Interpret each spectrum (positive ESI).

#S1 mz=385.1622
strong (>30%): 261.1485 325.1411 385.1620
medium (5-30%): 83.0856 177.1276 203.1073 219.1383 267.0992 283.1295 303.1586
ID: Ion C20H26NaO6+, likely [M+Na]+ of C20H26O6; structure open. Estimated probability 0.94. tR 8.9 min.
Peak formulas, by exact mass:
  385.1620 C20H26NaO6+ precursor
  325.1411 C18H22NaO4+ (loss of C2H4O2)
  303.1586 C18H23O4+ (loss of C2H3NaO2)
  267.0992 C15H16NaO3+ (loss of C5H10O3)
  261.1485 C16H21O3+ (loss of C4H5NaO3)
  219.1383 C14H19O2+ (loss of C6H7NaO4)
  203.1073 C13H15O2+ (loss of C7H11NaO4)
  177.1276 C12H17O+
  83.0856 C6H11+

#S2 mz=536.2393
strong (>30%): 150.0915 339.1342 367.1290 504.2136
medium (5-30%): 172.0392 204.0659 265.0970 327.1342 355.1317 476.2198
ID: Ion C29H34N3O7+, likely [M+H]+ of C29H33N3O7; structure open. Class: Tetrapyrroles and derivatives. Estimated probability 0.97. tR 9.0 min.
Peak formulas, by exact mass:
  504.2136 C28H30N3O6+ (loss of CH4O)
  367.1290 C20H19N2O5+ (loss of C9H15NO2)
  355.1317 C22H17N3O2+•
  339.1342 C19H19N2O4+ (loss of C10H15NO3)
  327.1342 C18H19N2O4+
  265.0970 C16H13N2O2+
  204.0659 C11H10NO3+
  172.0392 C10H6NO2+
  150.0915 C9H12NO+

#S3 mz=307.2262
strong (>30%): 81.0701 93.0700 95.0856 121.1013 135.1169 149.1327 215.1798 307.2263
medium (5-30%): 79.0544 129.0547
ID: Composition C19H31O3+; not identified further. Estimated probability 1.00. tR 9.5 min.
Peak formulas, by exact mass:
  307.2263 C19H31O3+ precursor
  215.1798 C16H23+ (loss of C3H8O3)
  149.1327 C11H17+ (loss of C8H14O3)
  135.1169 C10H15+ (loss of C9H16O3)
  129.0547 C6H9O3+ (loss of C13H22)
  121.1013 C9H13+ (loss of C10H18O3)
  95.0856 C7H11+
  93.0700 C7H9+
  81.0701 C6H9+
  79.0544 C6H7+

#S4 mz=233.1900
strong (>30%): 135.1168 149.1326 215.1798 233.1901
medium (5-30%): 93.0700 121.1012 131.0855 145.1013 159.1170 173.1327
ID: Composition C16H25O+; not identified further. Estimated probability 1.00. tR 9.5 min.
Peak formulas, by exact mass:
  233.1901 C16H25O+ precursor
  215.1798 C16H23+ (loss of H2O)
  173.1327 C13H17+ (loss of C3H8O)
  159.1170 C12H15+ (loss of C4H10O)
  149.1326 C11H17+ (loss of C5H8O)
  145.1013 C11H13+ (loss of C5H12O)
  135.1168 C10H15+ (loss of C6H10O)
  131.0855 C10H11+ (loss of C6H14O)
  121.1012 C9H13+ (loss of C7H12O)
  93.0700 C7H9+ (loss of C9H16O)

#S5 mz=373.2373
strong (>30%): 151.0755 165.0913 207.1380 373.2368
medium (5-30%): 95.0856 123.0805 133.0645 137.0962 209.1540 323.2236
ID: Composition C23H33O4+; not identified further. Estimated probability 0.99. tR 9.7 min.
Peak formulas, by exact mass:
  373.2368 C23H33O4+ precursor
  209.1540 C13H21O2+ (loss of C10H12O2)
  207.1380 C13H19O2+ (loss of C10H14O2)
  165.0913 C10H13O2+
  151.0755 C9H11O2+
  137.0962 C9H13O+
  133.0645 C9H9O+
  123.0805 C8H11O+
  95.0856 C7H11+

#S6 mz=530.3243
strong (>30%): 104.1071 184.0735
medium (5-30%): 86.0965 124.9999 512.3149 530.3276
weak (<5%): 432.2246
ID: [M+H]+ of LPC 19:4, C27H48NO7P (rule-based lipid annotation). tR 9.8 min.
Peak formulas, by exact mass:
  530.3276 C27H49NO7P+ precursor
  512.3149 C27H47NO6P+ (loss of H2O)
  184.0735 C5H15NO4P+
  124.9999 C2H6O4P+
  104.1071 C5H14NO+
  86.0965 C5H12N+

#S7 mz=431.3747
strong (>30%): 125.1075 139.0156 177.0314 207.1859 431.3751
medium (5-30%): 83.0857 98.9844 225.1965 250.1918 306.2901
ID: Ion C26H47N4O+, likely [M+H]+ of C26H46N4O; structure open. Class: Organic carbonic acids and derivatives. Estimated probability 0.96. tR 9.8 min.
Peak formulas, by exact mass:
  431.3751 C26H47N4O+ precursor
  306.2901 C19H36N3+ (loss of C7H11NO)
  250.1918 C14H24N3O+ (loss of C12H23N)
  225.1965 C13H25N2O+
  207.1859 C13H23N2+
  125.1075 C7H13N2+
  83.0857 C6H11+
Candidates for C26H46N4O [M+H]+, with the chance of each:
  0.52 1,3-dicyclohexyl-1-(N,N'-dicyclohexylcarbamimidoyl)urea, O=C(NC1CCCCC1)N(C(=NC1CCCCC1)NC1CCCCC1)C1CCCCC1
  0.05 C1CCC(N=C(NC2CCCCC2)OC(=NC2CCCCC2)NC2CCCCC2)CC1
  0.43 not listed

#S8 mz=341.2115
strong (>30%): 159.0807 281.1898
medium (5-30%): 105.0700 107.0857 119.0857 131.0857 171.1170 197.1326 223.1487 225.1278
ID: Composition C22H29O3+; not identified further. Estimated probability 1.00. tR 10.0 min.
Peak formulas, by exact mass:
  281.1898 C20H25O+ (loss of C2H4O2)
  225.1278 C16H17O+ (loss of C6H12O2)
  223.1487 C17H19+ (loss of C5H10O3)
  197.1326 C15H17+ (loss of C7H12O3)
  171.1170 C13H15+ (loss of C9H14O3)
  159.0807 C11H11O+ (loss of C11H18O2)
  131.0857 C10H11+
  119.0857 C9H11+
  107.0857 C8H11+
  105.0700 C8H9+

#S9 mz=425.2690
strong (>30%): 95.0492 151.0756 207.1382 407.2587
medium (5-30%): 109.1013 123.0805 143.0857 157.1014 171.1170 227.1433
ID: Composition C27H37O4+; not identified further. Estimated probability 0.98. tR 10.0 min.
Peak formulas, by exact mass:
  407.2587 C27H35O3+ (loss of H2O)
  227.1433 C16H19O+ (loss of C11H18O3)
  207.1382 C13H19O2+
  171.1170 C13H15+
  157.1014 C12H13+
  151.0756 C9H11O2+
  143.0857 C11H11+
  123.0805 C8H11O+
  109.1013 C8H13+
  95.0492 C6H7O+

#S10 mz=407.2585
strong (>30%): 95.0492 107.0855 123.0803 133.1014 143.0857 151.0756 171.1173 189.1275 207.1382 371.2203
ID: Composition C27H35O3+; not identified further. Estimated probability 0.98. tR 10.1 min.
Peak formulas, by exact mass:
  207.1382 C13H19O2+
  189.1275 C13H17O+
  171.1173 C13H15+
  151.0756 C9H11O2+
  143.0857 C11H11+
  133.1014 C10H13+
  123.0803 C8H11O+
  107.0855 C8H11+
  95.0492 C6H7O+

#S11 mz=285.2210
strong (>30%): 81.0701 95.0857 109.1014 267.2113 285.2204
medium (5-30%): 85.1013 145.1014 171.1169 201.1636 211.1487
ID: Composition C20H29O+; not identified further. Estimated probability 1.00. tR 10.1 min.
Peak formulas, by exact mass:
  285.2204 C20H29O+ precursor
  267.2113 C20H27+ (loss of H2O)
  211.1487 C16H19+ (loss of C4H10O)
  201.1636 C15H21+ (loss of C5H8O)
  171.1169 C13H15+ (loss of C7H14O)
  145.1014 C11H13+ (loss of C9H16O)
  109.1014 C8H13+ (loss of C12H16O)
  95.0857 C7H11+ (loss of C13H18O)
  85.1013 C6H13+
  81.0701 C6H9+

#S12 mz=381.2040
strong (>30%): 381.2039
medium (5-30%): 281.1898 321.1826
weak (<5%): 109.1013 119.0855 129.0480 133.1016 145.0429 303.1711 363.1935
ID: Ion C22H30NaO4+, likely [M+Na]+ of C22H30O4; structure open. Estimated probability 0.97. tR 10.1 min.
Peak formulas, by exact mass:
  381.2039 C22H30NaO4+ precursor
  363.1935 C22H28NaO3+ (loss of H2O)
  321.1826 C20H26NaO2+ (loss of C2H4O2)
  281.1898 C20H25O+ (loss of C2H5NaO3)
  133.1016 C10H13+
  119.0855 C9H11+
  109.1013 C8H13+

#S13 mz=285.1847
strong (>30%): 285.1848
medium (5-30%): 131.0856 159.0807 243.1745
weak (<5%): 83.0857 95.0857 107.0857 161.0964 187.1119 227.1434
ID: Composition C19H25O2+; not identified further. Estimated probability 0.98. tR 10.2 min.
Peak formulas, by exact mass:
  285.1848 C19H25O2+ precursor
  243.1745 C17H23O+ (loss of C2H2O)
  227.1434 C16H19O+ (loss of C3H6O)
  187.1119 C13H15O+ (loss of C6H10O)
  161.0964 C11H13O+ (loss of C8H12O)
  159.0807 C11H11O+ (loss of C8H14O)
  131.0856 C10H11+ (loss of C9H14O2)
  107.0857 C8H11+ (loss of C11H14O2)
  95.0857 C7H11+ (loss of C12H14O2)
  83.0857 C6H11+

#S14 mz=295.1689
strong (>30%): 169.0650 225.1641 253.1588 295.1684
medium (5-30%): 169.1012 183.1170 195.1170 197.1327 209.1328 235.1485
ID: Ion formula probably C20H23O2+. Estimated probability 0.65. tR 10.2 min.
Peak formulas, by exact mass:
  295.1684 C20H23O2+ precursor
  253.1588 C18H21O+ (loss of C2H2O)
  235.1485 C18H19+ (loss of C2H4O2)
  225.1641 C17H21+ (loss of C3H2O2)
  209.1328 C16H17+ (loss of C4H6O2)
  197.1327 C15H17+ (loss of C5H6O2)
  195.1170 C15H15+ (loss of C5H8O2)
  183.1170 C14H15+ (loss of C6H8O2)
  169.1012 C13H13+ (loss of C7H10O2)
  169.0650 C12H9O+ (loss of C8H14O)

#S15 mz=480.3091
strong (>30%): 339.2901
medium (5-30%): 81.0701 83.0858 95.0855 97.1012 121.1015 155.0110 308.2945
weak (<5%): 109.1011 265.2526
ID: Level 3: LPE 18:1 | C23H46NO7P | [M+H]+. Double-bond position and branching are not determined. tR 10.3 min.
Peak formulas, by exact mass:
  339.2901 C21H39O3+ (loss of C2H8NO4P)
  308.2945 C20H38NO+ (loss of C3H9O6P)
  265.2526 C18H33O+
  155.0110 C3H8O5P+
  121.1015 C9H13+
  109.1011 C8H13+
  97.1012 C7H13+
  95.0855 C7H11+
  83.0858 C6H11+
  81.0701 C6H9+

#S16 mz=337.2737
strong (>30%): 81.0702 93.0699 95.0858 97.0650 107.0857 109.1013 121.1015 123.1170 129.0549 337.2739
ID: Composition C21H37O3+; not identified further. Estimated probability 1.00. tR 10.3 min.
Peak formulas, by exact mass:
  337.2739 C21H37O3+ precursor
  129.0549 C6H9O3+
  123.1170 C9H15+
  121.1015 C9H13+
  109.1013 C8H13+
  107.0857 C8H11+
  97.0650 C6H9O+
  95.0858 C7H11+
  93.0699 C7H9+
  81.0702 C6H9+

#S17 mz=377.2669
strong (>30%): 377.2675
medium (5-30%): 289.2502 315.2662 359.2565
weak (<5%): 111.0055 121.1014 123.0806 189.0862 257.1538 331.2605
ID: Ion C21H38NaO4+, likely [M+Na]+ of C21H38O4; structure open. Estimated probability 0.97. tR 10.4 min.
Peak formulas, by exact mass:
  377.2675 C21H38NaO4+ precursor
  359.2565 C21H36NaO3+ (loss of H2O)
  331.2605 C20H36NaO2+ (loss of CH2O2)
  315.2662 C20H36NaO+ (loss of CH2O3)
  289.2502 C18H34NaO+ (loss of C3H4O3)
  123.0806 C8H11O+
  121.1014 C9H13+
  111.0055 C3H4NaO3+
Candidates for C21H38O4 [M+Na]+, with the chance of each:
  0.12 Rioprostil, CCCCC(C)(O)CC=CC1C(O)CC(=O)C1CCCCCCCO
  0.06 CCCCC(CC)CC(C)=CC1(CC)CC(CC)C(CC(=O)O)OO1
  0.82 not listed

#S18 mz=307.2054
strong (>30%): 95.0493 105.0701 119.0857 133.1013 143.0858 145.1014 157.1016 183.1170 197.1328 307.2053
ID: Ion formula probably C22H27O+. Estimated probability 0.81. tR 10.4 min.
Peak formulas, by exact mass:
  307.2053 C22H27O+ precursor
  197.1328 C15H17+ (loss of C7H10O)
  183.1170 C14H15+ (loss of C8H12O)
  157.1016 C12H13+ (loss of C10H14O)
  145.1014 C11H13+ (loss of C11H14O)
  143.0858 C11H11+ (loss of C11H16O)
  133.1013 C10H13+ (loss of C12H14O)
  119.0857 C9H11+ (loss of C13H16O)
  105.0701 C8H9+
  95.0493 C6H7O+

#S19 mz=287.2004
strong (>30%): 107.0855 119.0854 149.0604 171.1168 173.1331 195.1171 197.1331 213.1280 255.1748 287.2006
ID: Composition C19H27O2+; not identified further. Estimated probability 0.99. tR 10.5 min.
Peak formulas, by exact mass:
  287.2006 C19H27O2+ precursor
  255.1748 C18H23O+ (loss of CH4O)
  213.1280 C15H17O+ (loss of C4H10O)
  197.1331 C15H17+ (loss of C4H10O2)
  173.1331 C13H17+ (loss of C6H10O2)
  171.1168 C13H15+ (loss of C6H12O2)
  149.0604 C9H9O2+ (loss of C10H18)
  119.0854 C9H11+ (loss of C10H16O2)
  107.0855 C8H11+ (loss of C11H16O2)

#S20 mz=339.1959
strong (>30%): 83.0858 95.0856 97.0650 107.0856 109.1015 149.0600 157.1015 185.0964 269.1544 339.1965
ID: Ion formula probably C22H27O3+. Estimated probability 0.86. tR 10.5 min.
Peak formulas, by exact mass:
  339.1965 C22H27O3+ precursor
  269.1544 C18H21O2+ (loss of C4H6O)
  185.0964 C13H13O+ (loss of C9H14O2)
  157.1015 C12H13+ (loss of C10H14O3)
  149.0600 C9H9O2+ (loss of C13H18O)
  109.1015 C8H13+
  107.0856 C8H11+
  97.0650 C6H9O+
  95.0856 C7H11+
  83.0858 C6H11+

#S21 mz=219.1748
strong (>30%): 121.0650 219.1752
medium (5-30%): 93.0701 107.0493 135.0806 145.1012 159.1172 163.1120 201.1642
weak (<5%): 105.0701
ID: Composition C15H23O+; not identified further. Estimated probability 1.00. tR 10.5 min.
Peak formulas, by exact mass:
  219.1752 C15H23O+ precursor
  201.1642 C15H21+ (loss of H2O)
  163.1120 C11H15O+ (loss of C4H8)
  159.1172 C12H15+ (loss of C3H8O)
  145.1012 C11H13+ (loss of C4H10O)
  135.0806 C9H11O+ (loss of C6H12)
  121.0650 C8H9O+ (loss of C7H14)
  107.0493 C7H7O+ (loss of C8H16)
  105.0701 C8H9+ (loss of C7H14O)
  93.0701 C7H9+ (loss of C8H14O)

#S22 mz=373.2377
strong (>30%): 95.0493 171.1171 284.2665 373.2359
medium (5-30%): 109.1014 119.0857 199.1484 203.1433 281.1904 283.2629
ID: Composition C23H33O4+; not identified further. Estimated probability 1.00. tR 10.6 min.
Peak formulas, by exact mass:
  373.2359 C23H33O4+ precursor
  281.1904 C20H25O+ (loss of C3H8O3)
  203.1433 C14H19O+ (loss of C9H14O3)
  199.1484 C15H19+ (loss of C8H14O4)
  171.1171 C13H15+
  119.0857 C9H11+
  109.1014 C8H13+
  95.0493 C6H7O+

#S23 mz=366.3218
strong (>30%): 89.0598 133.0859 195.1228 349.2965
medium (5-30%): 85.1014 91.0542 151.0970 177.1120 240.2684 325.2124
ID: Ion C19H44NO5+, likely [M+NH4]+ of C19H40O5; structure open. Class: Organooxygen compounds. Estimated probability 0.98. tR 10.7 min.
Peak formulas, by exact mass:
  349.2965 C19H41O5+ (loss of NH3)
  240.2684 C16H34N+ (loss of C3H10O5)
  195.1228 C8H19O5+ (loss of C11H25N)
  151.0970 C6H15O4+
  91.0542 C7H7+
  85.1014 C6H13+
Candidates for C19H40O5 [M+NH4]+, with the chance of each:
  0.23 2-[2-[2-(2-undecoxyethoxy)ethoxy]ethoxy]ethanol, CCCCCCCCCCCOCCOCCOCCOCCO
  0.77 not listed

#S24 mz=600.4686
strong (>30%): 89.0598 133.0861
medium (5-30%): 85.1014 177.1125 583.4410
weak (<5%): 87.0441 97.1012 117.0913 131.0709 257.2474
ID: Level 3: C30H62O10 | [M+NH4]+ | Polidocanol or isomer | CCCCCCCCCCCCOCCOCCOCCOCCOCCOCCOCCOCCOCCO Chain, branch and double-bond positions are not determined. Belongs to Organic oxygen compounds > Organooxygen compounds. tR 10.9 min.
Peak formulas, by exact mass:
  583.4410 C30H63O10+ (loss of NH3)
  257.2474 C16H33O2+
  177.1125 C8H17O4+
  133.0861 C6H13O3+
  117.0913 C6H13O2+
  89.0598 C4H9O2+
  85.1014 C6H13+

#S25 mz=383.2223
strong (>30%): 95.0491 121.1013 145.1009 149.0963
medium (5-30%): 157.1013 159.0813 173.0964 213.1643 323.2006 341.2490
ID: Composition C24H31O4+; not identified further. Estimated probability 0.94. tR 10.9 min.
Peak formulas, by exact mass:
  323.2006 C22H27O2+ (loss of C2H4O2)
  213.1643 C16H21+ (loss of C8H10O4)
  173.0964 C12H13O+
  159.0813 C11H11O+
  157.1013 C12H13+
  149.0963 C10H13O+
  145.1009 C11H13+
  121.1013 C9H13+
  95.0491 C6H7O+

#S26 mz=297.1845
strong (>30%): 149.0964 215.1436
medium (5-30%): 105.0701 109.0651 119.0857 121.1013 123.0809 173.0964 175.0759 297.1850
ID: Composition C20H25O2+; not identified further. Estimated probability 1.00. tR 11.0 min.
Peak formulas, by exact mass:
  297.1850 C20H25O2+ precursor
  215.1436 C15H19O+ (loss of C5H6O)
  175.0759 C11H11O2+ (loss of C9H14)
  173.0964 C12H13O+ (loss of C8H12O)
  149.0964 C10H13O+ (loss of C10H12O)
  123.0809 C8H11O+ (loss of C12H14O)
  121.1013 C9H13+ (loss of C11H12O2)
  119.0857 C9H11+ (loss of C11H14O2)
  109.0651 C7H9O+ (loss of C13H16O)
  105.0701 C8H9+ (loss of C12H16O2)

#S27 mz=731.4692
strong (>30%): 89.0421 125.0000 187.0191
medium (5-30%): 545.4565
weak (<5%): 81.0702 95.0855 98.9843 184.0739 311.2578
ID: No confident match or formula. tR 11.0 min.

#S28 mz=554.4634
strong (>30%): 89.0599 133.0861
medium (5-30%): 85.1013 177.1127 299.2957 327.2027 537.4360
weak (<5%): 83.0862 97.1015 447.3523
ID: Level 3: related to the [M+NH4]+ ion of Polidocanol, CCCCCCCCCCCCOCCOCCOCCOCCOCCOCCOCCOCCOCCO, with -CH2O2 (-46.0055 Da). That gives C29H60O8 ([M+NH4]+). Treat the relationship as a lead only. tR 11.6 min.
Peak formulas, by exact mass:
  537.4360 C29H61O8+ (loss of NH3)
  327.2027 C14H31O8+
  97.1015 C7H13+
  85.1013 C6H13+
  83.0862 C6H11+

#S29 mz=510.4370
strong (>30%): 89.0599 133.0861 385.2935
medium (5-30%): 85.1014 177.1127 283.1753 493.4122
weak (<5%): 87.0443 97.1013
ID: Ion C27H60NO7+, likely [M+NH4]+ of C27H56O7; structure open. Class: Organooxygen compounds. Estimated probability 0.96. tR 11.6 min.
Peak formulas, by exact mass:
  493.4122 C27H57O7+ (loss of NH3)
  283.1753 C12H27O7+
  97.1013 C7H13+
  85.1014 C6H13+
Candidates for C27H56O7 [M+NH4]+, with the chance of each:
  0.50 CCCCCCCCCCCCCCCOCCOCCOCCOCCOCCOCCO
  0.50 not listed

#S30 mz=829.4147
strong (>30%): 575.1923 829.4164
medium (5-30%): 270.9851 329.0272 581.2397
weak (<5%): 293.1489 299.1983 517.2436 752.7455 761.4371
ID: Unassigned. tR 11.8 min.

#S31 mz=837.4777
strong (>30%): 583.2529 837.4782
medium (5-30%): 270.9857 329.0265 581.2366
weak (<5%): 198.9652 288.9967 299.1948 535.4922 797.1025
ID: Not annotated. tR 12.2 min.

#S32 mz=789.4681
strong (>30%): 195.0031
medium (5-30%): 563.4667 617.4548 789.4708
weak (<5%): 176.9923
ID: Ion formula probably C42H71NaO10P+. tR 12.2 min.
Peak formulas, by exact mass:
  789.4708 C42H71NaO10P+ precursor
  195.0031 C3H9NaO6P+
  176.9923 C3H7NaO5P+

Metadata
Species: Pseudo-nitzschia galaxiae
Mass spectrometer: Q-Exactive
Preparation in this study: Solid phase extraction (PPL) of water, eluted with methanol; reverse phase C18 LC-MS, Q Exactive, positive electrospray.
Material: culture dissolved organic matter
Extract: unfiltered
Study: Pseudonitzschia Metabolomes
